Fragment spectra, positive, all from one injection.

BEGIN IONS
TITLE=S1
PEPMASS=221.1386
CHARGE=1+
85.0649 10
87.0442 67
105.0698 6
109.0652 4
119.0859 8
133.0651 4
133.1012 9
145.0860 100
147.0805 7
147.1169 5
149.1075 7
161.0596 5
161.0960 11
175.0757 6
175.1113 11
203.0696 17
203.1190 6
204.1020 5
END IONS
C10H21O5+; most likely C10H20O5 as [M+H]+. No structure assigned. Retention 280 s.
Peaks:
  145.0860 = C7H13O3+
  133.0651 = C9H9O+
  119.0859 = C9H11+
  109.0652 = C7H9O+
  105.0698 = C8H9+
  87.0442 = C4H7O2+
  85.0649 = C5H9O+

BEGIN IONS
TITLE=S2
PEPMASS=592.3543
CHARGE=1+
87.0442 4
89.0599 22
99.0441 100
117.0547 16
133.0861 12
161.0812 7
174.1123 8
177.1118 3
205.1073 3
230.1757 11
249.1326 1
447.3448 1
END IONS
C25H54NO14+; most likely C25H50O14 as [M+NH4]+. No structure assigned. Retention 284 s.
Peaks:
  230.1757 = C12H24NO3+
  174.1123 = C8H16NO3+
  161.0812 = C7H13O4+
  133.0861 = C6H13O3+
  117.0547 = C5H9O3+
  99.0441 = C5H7O2+
  89.0599 = C4H9O2+
  87.0442 = C4H7O2+
Ranked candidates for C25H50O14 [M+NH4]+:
  O=C(O)CCOCCOCCOCCOCCOCCOCCOCCOCCOCCOCCOCCO (9%)
  COC(=O)COCCOCCOCCOCCOCCOCCOCCOCCOCCOCCOCCO (4%)
  O=C(CCOCCOCCOCCOCCOCCOCCO)OCCOCCOCCOCCOCCO (in silico) (3%)
  not listed (84%)

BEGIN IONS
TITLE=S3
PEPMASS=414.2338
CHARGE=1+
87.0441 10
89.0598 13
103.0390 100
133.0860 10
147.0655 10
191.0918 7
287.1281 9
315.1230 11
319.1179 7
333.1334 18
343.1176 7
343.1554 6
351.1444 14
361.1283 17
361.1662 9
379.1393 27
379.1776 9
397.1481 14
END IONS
C17H36NO10+; most likely C17H32O10 as [M+NH4]+. No structure assigned. Likely class: Carboxylic acids and derivatives. Retention 286 s.
Peaks:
  191.0918 = C8H15O5+
  147.0655 = C6H11O4+
  133.0860 = C6H13O3+
  103.0390 = C4H7O3+
  89.0598 = C4H9O2+
  87.0441 = C4H7O2+

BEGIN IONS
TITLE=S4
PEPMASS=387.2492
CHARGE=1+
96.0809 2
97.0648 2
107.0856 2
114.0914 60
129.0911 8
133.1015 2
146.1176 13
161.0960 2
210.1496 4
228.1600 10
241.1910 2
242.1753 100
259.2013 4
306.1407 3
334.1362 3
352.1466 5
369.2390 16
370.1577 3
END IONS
C19H35N2O6+; most likely C19H34N2O6 as [M+H]+. No structure assigned. Retention 323 s.
Peaks:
  369.2390 = C19H33N2O5+
  259.2013 = C13H27N2O3+
  242.1753 = C13H24NO3+
  228.1600 = C12H22NO3+
  210.1496 = C12H20NO2+
  146.1176 = C7H16NO2+
  129.0911 = C7H13O2+
  114.0914 = C6H12NO+
Ranked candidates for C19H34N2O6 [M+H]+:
  COC(=O)CCCCCNC(=O)CCCCCNC(=O)CCCCC(=O)O (in silico) (16%)
  not listed (84%)

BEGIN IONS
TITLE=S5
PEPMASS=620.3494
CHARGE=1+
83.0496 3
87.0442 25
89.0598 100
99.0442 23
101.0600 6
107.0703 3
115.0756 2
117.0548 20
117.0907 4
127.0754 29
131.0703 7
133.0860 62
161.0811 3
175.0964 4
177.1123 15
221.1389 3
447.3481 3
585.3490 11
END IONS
C26H54NO15+; most likely C26H50O15 as [M+NH4]+. No structure assigned. Retention 326 s.
Peaks:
  177.1123 = C8H17O4+
  133.0860 = C6H13O3+
  131.0703 = C6H11O3+
  127.0754 = C7H11O2+
  117.0548 = C5H9O3+
  101.0600 = C5H9O2+
  99.0442 = C5H7O2+
  89.0598 = C4H9O2+
  87.0442 = C4H7O2+
Ranked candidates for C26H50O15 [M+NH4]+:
  O=C(O)CCOCCOCCOCCOCCOCCOCCOCCOCCOCCOCCOCCC(=O)O (46%)
  COC(=O)COCCOCCOCCOCCOCCOCCOCCOCCOCCOCCOCC(=O)OC (3%)
  not listed (51%)

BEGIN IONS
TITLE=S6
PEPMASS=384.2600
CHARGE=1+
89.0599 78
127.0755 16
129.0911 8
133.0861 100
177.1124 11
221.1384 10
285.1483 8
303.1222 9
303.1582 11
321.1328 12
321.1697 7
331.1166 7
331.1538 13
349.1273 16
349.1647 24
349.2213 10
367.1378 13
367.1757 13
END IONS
C17H38NO8+; most likely C17H34O8 as [M+NH4]+. No structure assigned. Retention 329 s.
Peaks:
  221.1384 = C10H21O5+
  177.1124 = C8H17O4+
  133.0861 = C6H13O3+
  129.0911 = C7H13O2+
  127.0755 = C7H11O2+
  89.0599 = C4H9O2+

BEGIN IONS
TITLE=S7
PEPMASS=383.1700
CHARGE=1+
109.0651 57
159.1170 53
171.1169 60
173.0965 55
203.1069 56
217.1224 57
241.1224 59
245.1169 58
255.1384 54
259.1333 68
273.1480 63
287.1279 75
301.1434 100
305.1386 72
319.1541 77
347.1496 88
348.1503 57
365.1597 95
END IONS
No annotation. Retention 334 s.

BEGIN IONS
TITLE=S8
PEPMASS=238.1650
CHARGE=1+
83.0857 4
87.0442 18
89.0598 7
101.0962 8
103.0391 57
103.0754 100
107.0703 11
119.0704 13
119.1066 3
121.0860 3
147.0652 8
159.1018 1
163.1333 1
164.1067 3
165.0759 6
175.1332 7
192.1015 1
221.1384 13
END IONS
The ion is C10H24NO5+. Likely class: Carboxylic acids and derivatives. Retention 335 s.
Peaks:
  221.1384 = C10H21O5+
  175.1332 = C9H19O3+
  165.0759 = C6H13O5+
  119.0704 = C5H11O3+
  107.0703 = C4H11O3+
  103.0754 = C5H11O2+
  103.0391 = C4H7O3+
  101.0962 = C6H13O+
  89.0598 = C4H9O2+
  87.0442 = C4H7O2+

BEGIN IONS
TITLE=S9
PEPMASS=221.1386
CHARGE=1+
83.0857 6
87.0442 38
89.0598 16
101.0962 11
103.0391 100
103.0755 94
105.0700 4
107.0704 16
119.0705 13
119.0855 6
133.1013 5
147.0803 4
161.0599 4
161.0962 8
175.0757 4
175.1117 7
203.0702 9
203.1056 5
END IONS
C10H21O5+; most likely C10H20O5 as [M+H]+. No structure assigned. Retention 335 s.
Peaks:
  119.0855 = C9H11+
  119.0705 = C5H11O3+
  107.0704 = C4H11O3+
  105.0700 = C8H9+
  103.0755 = C5H11O2+
  103.0391 = C4H7O3+
  101.0962 = C6H13O+
  89.0598 = C4H9O2+
  87.0442 = C4H7O2+
  83.0857 = C6H11+
Ranked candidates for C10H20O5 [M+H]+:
  2-[2-(2-butoxyethoxy)ethoxy]acetic acid, CCCCOCCOCCOCC(=O)O (34%)
  not listed (66%)

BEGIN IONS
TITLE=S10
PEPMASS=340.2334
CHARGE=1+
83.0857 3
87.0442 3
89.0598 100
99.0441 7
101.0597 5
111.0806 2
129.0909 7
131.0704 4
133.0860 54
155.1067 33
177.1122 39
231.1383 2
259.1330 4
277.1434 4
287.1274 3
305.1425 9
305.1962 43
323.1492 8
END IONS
C15H34NO7+; most likely C15H30O7 as [M+NH4]+. No structure assigned. Retention 342 s.
Peaks:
  305.1962 = C15H29O6+
  177.1122 = C8H17O4+
  155.1067 = C9H15O2+
  133.0860 = C6H13O3+
  129.0909 = C7H13O2+
  101.0597 = C5H9O2+
  99.0441 = C5H7O2+
  89.0598 = C4H9O2+

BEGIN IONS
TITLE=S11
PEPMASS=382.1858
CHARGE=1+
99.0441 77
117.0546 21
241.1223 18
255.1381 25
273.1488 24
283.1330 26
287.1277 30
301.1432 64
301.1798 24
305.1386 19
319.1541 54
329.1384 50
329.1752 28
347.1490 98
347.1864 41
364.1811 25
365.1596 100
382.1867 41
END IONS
C19H28NO7+; most likely C19H24O7 as [M+NH4]+. No structure assigned. Retention 347 s.
Peaks:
  382.1867 = precursor
  365.1596 = C19H25O7+
  347.1490 = C19H23O6+
  329.1384 = C19H21O5+
  319.1541 = C18H23O5+
  305.1386 = C17H21O5+
  301.1432 = C18H21O4+
  287.1277 = C17H19O4+
  283.1330 = C18H19O3+
  273.1488 = C17H21O3+
  255.1381 = C17H19O2+
  241.1223 = C16H17O2+
  117.0546 = C5H9O3+
  99.0441 = C5H7O2+

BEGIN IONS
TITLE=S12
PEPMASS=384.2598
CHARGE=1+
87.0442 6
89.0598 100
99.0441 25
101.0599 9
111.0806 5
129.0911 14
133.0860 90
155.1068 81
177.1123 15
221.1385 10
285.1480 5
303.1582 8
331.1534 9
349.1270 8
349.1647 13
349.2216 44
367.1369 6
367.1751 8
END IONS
C17H38NO8+; most likely C17H34O8 as [M+NH4]+. No structure assigned. Retention 353 s.
Peaks:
  349.2216 = C17H33O7+
  221.1385 = C10H21O5+
  177.1123 = C8H17O4+
  155.1068 = C9H15O2+
  133.0860 = C6H13O3+
  129.0911 = C7H13O2+
  111.0806 = C7H11O+
  101.0599 = C5H9O2+
  99.0441 = C5H7O2+
  89.0598 = C4H9O2+
  87.0442 = C4H7O2+

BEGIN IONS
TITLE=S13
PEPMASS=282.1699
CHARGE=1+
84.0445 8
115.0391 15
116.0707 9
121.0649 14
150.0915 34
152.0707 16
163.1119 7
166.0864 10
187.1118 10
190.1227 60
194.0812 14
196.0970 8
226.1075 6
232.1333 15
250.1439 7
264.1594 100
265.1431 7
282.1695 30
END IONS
C15H24NO4+; most likely C15H23NO4 as [M+H]+. No structure assigned. Retention 362 s.
Peaks:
  282.1695 = precursor
  265.1431 = C15H21O4+
  264.1594 = C15H22NO3+
  250.1439 = C14H20NO3+
  232.1333 = C14H18NO2+
  226.1075 = C11H16NO4+
  196.0970 = C10H14NO3+
  194.0812 = C10H12NO3+
  190.1227 = C12H16NO+
  187.1118 = C13H15O+
  166.0864 = C9H12NO2+
  163.1119 = C11H15O+
  152.0707 = C8H10NO2+
  150.0915 = C9H12NO+
  121.0649 = C8H9O+
  116.0707 = C5H10NO2+
  115.0391 = C5H7O3+
  84.0445 = C4H6NO+

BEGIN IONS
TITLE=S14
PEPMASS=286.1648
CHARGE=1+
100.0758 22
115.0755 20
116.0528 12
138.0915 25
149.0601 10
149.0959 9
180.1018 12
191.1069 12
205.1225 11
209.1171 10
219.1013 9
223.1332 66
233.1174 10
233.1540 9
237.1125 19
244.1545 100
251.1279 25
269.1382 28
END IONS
The ion is C14H24NO5+. Retention 376 s.
Peaks:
  269.1382 = C14H21O5+
  251.1279 = C14H19O4+
  244.1545 = C12H22NO4+
  237.1125 = C13H17O4+
  233.1174 = C14H17O3+
  223.1332 = C13H19O3+
  219.1013 = C13H15O3+
  209.1171 = C12H17O3+
  205.1225 = C13H17O2+
  191.1069 = C12H15O2+
  180.1018 = C10H14NO2+
  149.0959 = C10H13O+
  149.0601 = C9H9O2+
  138.0915 = C8H12NO+
  115.0755 = C6H11O2+
  100.0758 = C5H10NO+

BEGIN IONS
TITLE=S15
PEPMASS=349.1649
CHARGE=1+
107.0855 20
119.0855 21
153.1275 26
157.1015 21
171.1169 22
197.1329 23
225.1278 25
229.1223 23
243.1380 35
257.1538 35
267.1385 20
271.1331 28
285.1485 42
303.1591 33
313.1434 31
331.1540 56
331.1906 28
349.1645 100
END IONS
The ion is C19H25O6+. Retention 385 s.
Peaks:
  349.1645 = precursor
  331.1540 = C19H23O5+
  313.1434 = C19H21O4+
  303.1591 = C18H23O4+
  285.1485 = C18H21O3+
  271.1331 = C17H19O3+
  267.1385 = C18H19O2+
  257.1538 = C17H21O2+
  243.1380 = C16H19O2+
  229.1223 = C15H17O2+
  225.1278 = C16H17O+
  197.1329 = C15H17+
  171.1169 = C13H15+
  157.1015 = C12H13+
  153.1275 = C10H17O+
  119.0855 = C9H11+
  107.0855 = C8H11+

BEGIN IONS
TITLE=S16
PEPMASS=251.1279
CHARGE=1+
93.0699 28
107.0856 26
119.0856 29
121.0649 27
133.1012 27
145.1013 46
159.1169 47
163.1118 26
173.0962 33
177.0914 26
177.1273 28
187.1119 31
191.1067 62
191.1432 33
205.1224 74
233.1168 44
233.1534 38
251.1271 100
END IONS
The ion is C14H19O4+. Retention 387 s.
Peaks:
  251.1271 = precursor
  233.1168 = C14H17O3+
  205.1224 = C13H17O2+
  191.1067 = C12H15O2+
  187.1119 = C13H15O+
  177.1273 = C12H17O+
  177.0914 = C11H13O2+
  173.0962 = C12H13O+
  163.1118 = C11H15O+
  159.1169 = C12H15+
  145.1013 = C11H13+
  133.1012 = C10H13+
  121.0649 = C8H9O+
  119.0856 = C9H11+
  107.0856 = C8H11+
  93.0699 = C7H9+

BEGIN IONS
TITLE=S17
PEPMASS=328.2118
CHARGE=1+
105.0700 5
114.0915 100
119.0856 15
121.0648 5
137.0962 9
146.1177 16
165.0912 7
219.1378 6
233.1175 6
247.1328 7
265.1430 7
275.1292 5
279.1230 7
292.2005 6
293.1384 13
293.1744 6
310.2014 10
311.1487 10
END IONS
Ion formula probably C17H30NO5+. Another ion of the same compound would help confirm this. Retention 398 s.
Peaks:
  310.2014 = C17H28NO4+
  293.1744 = C17H25O4+
  265.1430 = C15H21O4+
  247.1328 = C15H19O3+
  233.1175 = C14H17O3+
  219.1378 = C14H19O2+
  165.0912 = C10H13O2+
  146.1177 = C7H16NO2+
  137.0962 = C9H13O+
  121.0648 = C8H9O+
  119.0856 = C9H11+
  114.0915 = C6H12NO+
  105.0700 = C8H9+

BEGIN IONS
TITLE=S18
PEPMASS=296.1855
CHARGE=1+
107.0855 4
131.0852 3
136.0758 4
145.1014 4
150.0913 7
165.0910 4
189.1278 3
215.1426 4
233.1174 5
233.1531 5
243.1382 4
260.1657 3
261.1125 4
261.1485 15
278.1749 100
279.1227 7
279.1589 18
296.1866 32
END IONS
The ion is C16H26NO4+. Retention 406 s.
Peaks:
  296.1866 = precursor
  279.1589 = C16H23O4+
  278.1749 = C16H24NO3+
  261.1485 = C16H21O3+
  243.1382 = C16H19O2+
  233.1531 = C15H21O2+
  233.1174 = C14H17O3+
  165.0910 = C10H13O2+
  150.0913 = C9H12NO+

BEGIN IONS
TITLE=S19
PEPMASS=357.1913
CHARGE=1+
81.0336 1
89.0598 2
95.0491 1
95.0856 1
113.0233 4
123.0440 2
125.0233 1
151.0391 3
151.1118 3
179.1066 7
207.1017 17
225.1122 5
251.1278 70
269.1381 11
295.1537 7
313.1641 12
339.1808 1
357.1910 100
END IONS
The ion is C18H29O7+. Another ion of the same compound would help confirm this. Retention 407 s.
Peaks:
  357.1910 = precursor
  313.1641 = C16H25O6+
  295.1537 = C16H23O5+
  269.1381 = C14H21O5+
  251.1278 = C14H19O4+
  225.1122 = C12H17O4+
  207.1017 = C12H15O3+
  179.1066 = C11H15O2+
  151.1118 = C10H15O+
  151.0391 = C8H7O3+
  113.0233 = C5H5O3+

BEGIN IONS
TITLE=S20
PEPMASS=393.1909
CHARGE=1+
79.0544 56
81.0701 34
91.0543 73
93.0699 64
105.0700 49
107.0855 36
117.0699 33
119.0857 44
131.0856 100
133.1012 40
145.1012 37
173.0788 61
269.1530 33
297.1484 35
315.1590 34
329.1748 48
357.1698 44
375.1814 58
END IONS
C21H29O7+; most likely C21H28O7 as [M+H]+. No structure assigned. Retention 410 s.
Peaks:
  375.1814 = C21H27O6+
  357.1698 = C21H25O5+
  329.1748 = C20H25O4+
  315.1590 = C19H23O4+
  297.1484 = C19H21O3+
  269.1530 = C18H21O2+
  145.1012 = C11H13+
  133.1012 = C10H13+
  131.0856 = C10H11+
  119.0857 = C9H11+
  117.0699 = C9H9+
  107.0855 = C8H11+
  105.0700 = C8H9+
  93.0699 = C7H9+
  91.0543 = C7H7+
  81.0701 = C6H9+
  79.0544 = C6H7+

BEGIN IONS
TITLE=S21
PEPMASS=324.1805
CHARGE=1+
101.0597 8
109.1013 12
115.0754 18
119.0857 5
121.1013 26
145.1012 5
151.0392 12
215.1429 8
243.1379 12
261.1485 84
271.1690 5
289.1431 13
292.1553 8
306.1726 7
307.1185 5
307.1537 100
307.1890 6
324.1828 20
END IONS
The ion is C17H26NO5+. Retention 413 s.
Peaks:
  324.1828 = precursor
  307.1537 = C17H23O5+
  292.1553 = C16H22NO4+
  289.1431 = C17H21O4+
  261.1485 = C16H21O3+
  243.1379 = C16H19O2+
  215.1429 = C15H19O+
  151.0392 = C8H7O3+
  145.1012 = C11H13+
  121.1013 = C9H13+
  119.0857 = C9H11+
  115.0754 = C6H11O2+
  109.1013 = C8H13+
  101.0597 = C5H9O2+

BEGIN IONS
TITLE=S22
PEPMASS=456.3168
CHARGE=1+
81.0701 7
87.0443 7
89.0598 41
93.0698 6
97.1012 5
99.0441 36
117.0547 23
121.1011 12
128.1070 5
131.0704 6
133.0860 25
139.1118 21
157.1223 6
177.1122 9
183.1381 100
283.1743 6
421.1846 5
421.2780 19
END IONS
C21H46NO9+; most likely C21H42O9 as [M+NH4]+. No structure assigned. Retention 424 s.
Peaks:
  283.1743 = C12H27O7+
  183.1381 = C11H19O2+
  177.1122 = C8H17O4+
  157.1223 = C9H17O2+
  139.1118 = C9H15O+
  133.0860 = C6H13O3+
  131.0704 = C6H11O3+
  121.1011 = C9H13+
  117.0547 = C5H9O3+
  99.0441 = C5H7O2+
  97.1012 = C7H13+
  93.0698 = C7H9+
  89.0598 = C4H9O2+
  87.0443 = C4H7O2+
  81.0701 = C6H9+

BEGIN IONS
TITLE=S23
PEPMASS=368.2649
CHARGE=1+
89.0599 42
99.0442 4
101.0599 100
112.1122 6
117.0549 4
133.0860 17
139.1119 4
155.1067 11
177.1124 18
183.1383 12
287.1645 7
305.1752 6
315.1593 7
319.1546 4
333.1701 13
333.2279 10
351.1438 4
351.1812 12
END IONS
C17H38NO7+; most likely C17H34O7 as [M+NH4]+. No structure assigned. Retention 426 s.
Peaks:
  333.2279 = C17H33O6+
  183.1383 = C11H19O2+
  177.1124 = C8H17O4+
  155.1067 = C9H15O2+
  139.1119 = C9H15O+
  133.0860 = C6H13O3+
  101.0599 = C5H9O2+
  99.0442 = C5H7O2+
  89.0599 = C4H9O2+

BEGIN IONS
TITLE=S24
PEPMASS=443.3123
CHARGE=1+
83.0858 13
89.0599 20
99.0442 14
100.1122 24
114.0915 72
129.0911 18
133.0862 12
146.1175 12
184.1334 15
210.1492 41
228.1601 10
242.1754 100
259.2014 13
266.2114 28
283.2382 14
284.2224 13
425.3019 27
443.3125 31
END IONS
Ion formula probably C23H43N2O6+. Retention 437 s.
Peaks:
  443.3125 = precursor
  425.3019 = C23H41N2O5+
  284.2224 = C16H30NO3+
  283.2382 = C16H31N2O2+
  266.2114 = C16H28NO2+
  259.2014 = C13H27N2O3+
  242.1754 = C13H24NO3+
  228.1601 = C12H22NO3+
  210.1492 = C12H20NO2+
  184.1334 = C10H18NO2+
  146.1175 = C7H16NO2+
  129.0911 = C7H13O2+
  114.0915 = C6H12NO+
  100.1122 = C6H14N+
  99.0442 = C5H7O2+
  83.0858 = C6H11+
Ranked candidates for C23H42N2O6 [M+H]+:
  COC(=O)CCCCCCCC(=O)NCC(C)NC(=O)CCCCCCCC(=O)OC (9%)
  CC(CCC(C)C(=O)NCCCCCC(=O)O)CC(C)C(=O)NCCCCCC(=O)O (5%)
  not listed (86%)

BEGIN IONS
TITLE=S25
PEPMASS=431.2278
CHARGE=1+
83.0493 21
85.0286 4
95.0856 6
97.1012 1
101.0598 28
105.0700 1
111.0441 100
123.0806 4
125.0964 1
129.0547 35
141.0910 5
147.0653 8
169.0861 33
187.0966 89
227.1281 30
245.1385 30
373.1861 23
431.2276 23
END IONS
The ion is C21H35O9+. Retention 438 s.
Peaks:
  431.2276 = precursor
  373.1861 = C18H29O8+
  245.1385 = C12H21O5+
  227.1281 = C12H19O4+
  187.0966 = C9H15O4+
  169.0861 = C9H13O3+
  147.0653 = C6H11O4+
  141.0910 = C8H13O2+
  129.0547 = C6H9O3+
  123.0806 = C8H11O+
  111.0441 = C6H7O2+
  101.0598 = C5H9O2+
  95.0856 = C7H11+
  85.0286 = C4H5O2+
  83.0493 = C5H7O+

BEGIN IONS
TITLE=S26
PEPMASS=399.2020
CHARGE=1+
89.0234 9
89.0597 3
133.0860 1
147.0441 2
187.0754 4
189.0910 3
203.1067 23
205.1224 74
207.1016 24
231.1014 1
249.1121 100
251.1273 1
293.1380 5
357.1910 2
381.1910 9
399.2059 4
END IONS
Ion formula probably C20H31O8+. Another ion of the same compound would help confirm this. Retention 447 s.
Peaks:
  399.2059 = precursor
  381.1910 = C20H29O7+
  293.1380 = C16H21O5+
  249.1121 = C14H17O4+
  207.1016 = C12H15O3+
  205.1224 = C13H17O2+
  203.1067 = C13H15O2+
  89.0234 = C3H5O3+

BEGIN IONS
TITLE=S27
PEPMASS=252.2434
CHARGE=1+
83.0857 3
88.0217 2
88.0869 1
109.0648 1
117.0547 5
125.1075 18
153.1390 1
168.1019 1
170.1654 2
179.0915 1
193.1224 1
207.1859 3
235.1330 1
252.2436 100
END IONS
C15H30N3+; most likely C15H29N3 as [M+H]+. No structure assigned. Likely class: Organonitrogen compounds. Retention 451 s.
Peaks:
  252.2436 = precursor
  207.1859 = C13H23N2+
  170.1654 = C9H20N3+
  153.1390 = C9H17N2+
  125.1075 = C7H13N2+
  83.0857 = C6H11+
Ranked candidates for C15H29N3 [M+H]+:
  2,3-dicyclohexyl-1,1-dimethylguanidine, CN(C)C(=NC1CCCCC1)NC1CCCCC1 (51%)
  not listed (49%)

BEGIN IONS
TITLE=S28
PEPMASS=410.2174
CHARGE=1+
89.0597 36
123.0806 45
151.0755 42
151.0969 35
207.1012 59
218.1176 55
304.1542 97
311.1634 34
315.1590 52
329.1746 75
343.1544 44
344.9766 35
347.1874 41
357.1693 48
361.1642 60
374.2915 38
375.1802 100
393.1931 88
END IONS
The ion is C21H32NO7+. Retention 462 s.
Peaks:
  375.1802 = C21H27O6+
  361.1642 = C20H25O6+
  357.1693 = C21H25O5+
  343.1544 = C20H23O5+
  329.1746 = C20H25O4+
  315.1590 = C19H23O4+
  311.1634 = C20H23O3+
  304.1542 = C17H22NO4+
  218.1176 = C13H16NO2+
  207.1012 = C12H15O3+
  151.0969 = C6H15O4+
  151.0755 = C9H11O2+
  123.0806 = C8H11O+
  89.0597 = C4H9O2+

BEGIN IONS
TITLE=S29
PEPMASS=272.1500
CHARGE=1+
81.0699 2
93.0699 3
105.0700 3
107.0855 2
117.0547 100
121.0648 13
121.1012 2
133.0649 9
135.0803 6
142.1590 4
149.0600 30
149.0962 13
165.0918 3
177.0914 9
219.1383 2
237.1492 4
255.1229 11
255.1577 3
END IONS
C13H22NO5+; most likely C13H18O5 as [M+NH4]+. No structure assigned. Retention 464 s.
Peaks:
  255.1229 = C13H19O5+
  177.0914 = C11H13O2+
  149.0962 = C10H13O+
  149.0600 = C9H9O2+
  135.0803 = C9H11O+
  133.0649 = C9H9O+
  121.0648 = C8H9O+
  117.0547 = C5H9O3+

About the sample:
Source given for the study: environmental samples
MS platform: Q Exactive
Preparation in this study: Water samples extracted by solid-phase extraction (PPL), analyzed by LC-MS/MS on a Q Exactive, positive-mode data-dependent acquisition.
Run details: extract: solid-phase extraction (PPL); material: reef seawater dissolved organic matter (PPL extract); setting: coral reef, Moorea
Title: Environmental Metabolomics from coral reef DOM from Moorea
